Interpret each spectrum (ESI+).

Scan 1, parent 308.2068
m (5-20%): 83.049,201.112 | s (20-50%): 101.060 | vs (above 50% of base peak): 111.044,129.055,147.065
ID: Ion C14H30NO6+, likely [M+NH4]+ of C14H26O6; structure open. Class: Fatty Acyls. Confidence 0.99. RT = 5.6 min.
Chance of each structure for C14H26O6 [M+NH4]+: 8% AA-BD2 linear, O=C(CCCCC(=O)OCCCCO)OCCCCO; 5% bis(1-hydroxybutyl) hexanedioate, CCCC(O)OC(=O)CCCCC(=O)OC(O)CCC; 87% something else
Peak formulas, by exact mass: 83.049 C5H7O+; 101.060 C5H9O2+; 111.044 C6H7O2+; 129.055 C6H9O3+; 147.065 C6H11O4+

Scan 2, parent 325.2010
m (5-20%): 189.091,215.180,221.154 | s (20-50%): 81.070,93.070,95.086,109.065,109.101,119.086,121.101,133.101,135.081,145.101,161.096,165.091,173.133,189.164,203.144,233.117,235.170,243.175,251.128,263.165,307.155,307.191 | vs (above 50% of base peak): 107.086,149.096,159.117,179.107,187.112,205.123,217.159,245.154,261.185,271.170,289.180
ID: The ion is C18H29O5+. Confidence 1.00. RT = 5.6 min.
Peak formulas, by exact mass: 81.070 C6H9+; 93.070 C7H9+; 95.086 C7H11+; 107.086 C8H11+; 109.065 C7H9O+; 109.101 C8H13+; 119.086 C9H11+; 121.101 C9H13+; 133.101 C10H13+; 135.081 C9H11O+; 145.101 C11H13+; 149.096 C10H13O+; 159.117 C12H15+; 161.096 C11H13O+; 165.091 C10H13O2+; 173.133 C13H17+; 179.107 C11H15O2+; 189.164 C14H21+; 203.144 C14H19O+; 205.123 C13H17O2+; 215.180 C16H23+; 217.159 C15H21O+; 221.154 C14H21O2+; 235.170 C15H23O2+ loss of C3H6O3; 243.175 C17H23O+ loss of CH6O4; 245.154 C16H21O2+ loss of C2H8O3; 251.128 C14H19O4+ loss of C4H10O; 261.185 C17H25O2+ loss of CH2O2 + H2O; 263.165 C16H23O3+ loss of C2H6O2; 271.170 C18H23O2+ loss of 3 H2O; 289.180 C18H25O3+ loss of 2 H2O; 307.191 C18H27O4+ loss of H2O

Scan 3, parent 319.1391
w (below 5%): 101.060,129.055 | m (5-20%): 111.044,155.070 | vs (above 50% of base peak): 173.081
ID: The ion is C14H23O8+. Confidence 1.00. RT = 5.6 min.
Peak formulas, by exact mass: 101.060 C5H9O2+; 111.044 C6H7O2+; 129.055 C6H9O3+; 155.070 C8H11O3+; 173.081 C8H13O4+

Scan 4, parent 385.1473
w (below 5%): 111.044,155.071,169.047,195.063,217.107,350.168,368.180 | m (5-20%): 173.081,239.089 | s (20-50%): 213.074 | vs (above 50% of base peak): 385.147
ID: Ion C16H26NaO9+, likely [M+Na]+ of C16H26O9; structure open. Class: Carboxylic acids and derivatives. Confidence 1.00. RT = 5.6 min.
Chance of each structure for C16H26O9 [M+Na]+: 19% O=C(O)CCCCC(=O)OCCOC(=O)CCCCC(=O)OCCO (in silico); 81% something else
Peak formulas, by exact mass: 111.044 C6H7O2+; 155.071 C8H11O3+; 169.047 C6H10NaO4+; 173.081 C8H13O4+; 195.063 C8H12NaO4+; 213.074 C8H14NaO5+; 217.107 C10H17O5+; 239.089 C10H16NaO5+; 385.147 C16H26NaO9+ precursor

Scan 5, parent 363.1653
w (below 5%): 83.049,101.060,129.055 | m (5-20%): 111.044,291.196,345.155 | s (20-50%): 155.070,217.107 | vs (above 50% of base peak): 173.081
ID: The ion is C16H27O9+. Class: Carboxylic acids and derivatives. Confidence 1.00. RT = 5.7 min.
Peak formulas, by exact mass: 83.049 C5H7O+; 101.060 C5H9O2+; 111.044 C6H7O2+; 129.055 C6H9O3+; 155.070 C8H11O3+; 173.081 C8H13O4+; 217.107 C10H17O5+; 345.155 C16H25O8+ loss of H2O

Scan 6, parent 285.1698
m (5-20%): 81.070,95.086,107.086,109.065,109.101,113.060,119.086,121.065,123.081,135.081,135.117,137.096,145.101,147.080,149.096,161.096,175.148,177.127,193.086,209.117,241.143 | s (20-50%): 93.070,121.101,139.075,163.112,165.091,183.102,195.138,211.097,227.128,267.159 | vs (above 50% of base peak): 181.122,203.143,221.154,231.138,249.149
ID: The ion is C15H25O5+. Confidence 1.00. RT = 5.7 min.
Peak formulas, by exact mass: 81.070 C6H9+; 93.070 C7H9+; 95.086 C7H11+; 107.086 C8H11+; 109.065 C7H9O+; 109.101 C8H13+; 113.060 C6H9O2+; 119.086 C9H11+; 121.065 C8H9O+; 121.101 C9H13+; 123.081 C8H11O+; 135.081 C9H11O+; 135.117 C10H15+; 137.096 C9H13O+; 139.075 C8H11O2+; 145.101 C11H13+; 147.080 C10H11O+; 149.096 C10H13O+; 163.112 C11H15O+; 165.091 C10H13O2+; 175.148 C13H19+; 177.127 C12H17O+; 181.122 C11H17O2+; 183.102 C10H15O3+; 195.138 C12H19O2+ loss of C3H6O3; 203.143 C14H19O+ loss of CH6O4; 209.117 C12H17O3+ loss of C3H8O2; 211.097 C11H15O4+ loss of C4H10O; 221.154 C14H21O2+ loss of CH2O2 + H2O; 227.128 C12H19O4+ loss of C3H6O; 231.138 C15H19O2+ loss of 3 H2O; 241.143 C13H21O4+ loss of C2H4O; 249.149 C15H21O3+ loss of 2 H2O; 267.159 C15H23O4+ loss of H2O

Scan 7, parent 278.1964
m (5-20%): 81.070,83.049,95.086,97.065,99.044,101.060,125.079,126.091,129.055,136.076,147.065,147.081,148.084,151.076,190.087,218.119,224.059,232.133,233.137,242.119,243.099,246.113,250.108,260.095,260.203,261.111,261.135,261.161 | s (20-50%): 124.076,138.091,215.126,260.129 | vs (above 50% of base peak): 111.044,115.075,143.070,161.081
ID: The ion is C13H28NO5+. Confidence 0.98. RT = 5.7 min.
Peak formulas, by exact mass: 81.070 C6H9+; 83.049 C5H7O+; 95.086 C7H11+; 97.065 C6H9O+; 99.044 C5H7O2+; 101.060 C5H9O2+; 111.044 C6H7O2+; 115.075 C6H11O2+; 129.055 C6H9O3+; 143.070 C7H11O3+; 147.065 C6H11O4+; 147.081 C10H11O+; 151.076 C9H11O2+; 161.081 C7H13O4+

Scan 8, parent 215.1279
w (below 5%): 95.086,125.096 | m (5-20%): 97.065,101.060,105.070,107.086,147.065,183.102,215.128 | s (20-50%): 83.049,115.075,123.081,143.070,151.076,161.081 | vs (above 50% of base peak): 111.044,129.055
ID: The ion is C11H19O4+. Confidence 0.99. RT = 5.7 min.
Peak formulas, by exact mass: 83.049 C5H7O+; 95.086 C7H11+; 97.065 C6H9O+; 101.060 C5H9O2+; 105.070 C8H9+; 107.086 C8H11+; 111.044 C6H7O2+; 115.075 C6H11O2+; 123.081 C8H11O+ loss of C3H8O3; 125.096 C8H13O+ loss of C3H6O3; 129.055 C6H9O3+ loss of C5H10O; 143.070 C7H11O3+ loss of C4H8O; 147.065 C6H11O4+ loss of C5H8; 151.076 C9H11O2+ loss of C2H8O2; 161.081 C7H13O4+ loss of C4H6; 183.102 C10H15O3+ loss of CH4O; 215.128 C11H19O4+ precursor

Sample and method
Source given for the study: environmental samples
Mass spectrometer: Q Exactive
Study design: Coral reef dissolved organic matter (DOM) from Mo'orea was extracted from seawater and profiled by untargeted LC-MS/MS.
Method: Q Exactive LC-MS/MS, PPL extract
Material: seawater DOM (PPL extract)
Setting: coral reef, Mo'orea
Project: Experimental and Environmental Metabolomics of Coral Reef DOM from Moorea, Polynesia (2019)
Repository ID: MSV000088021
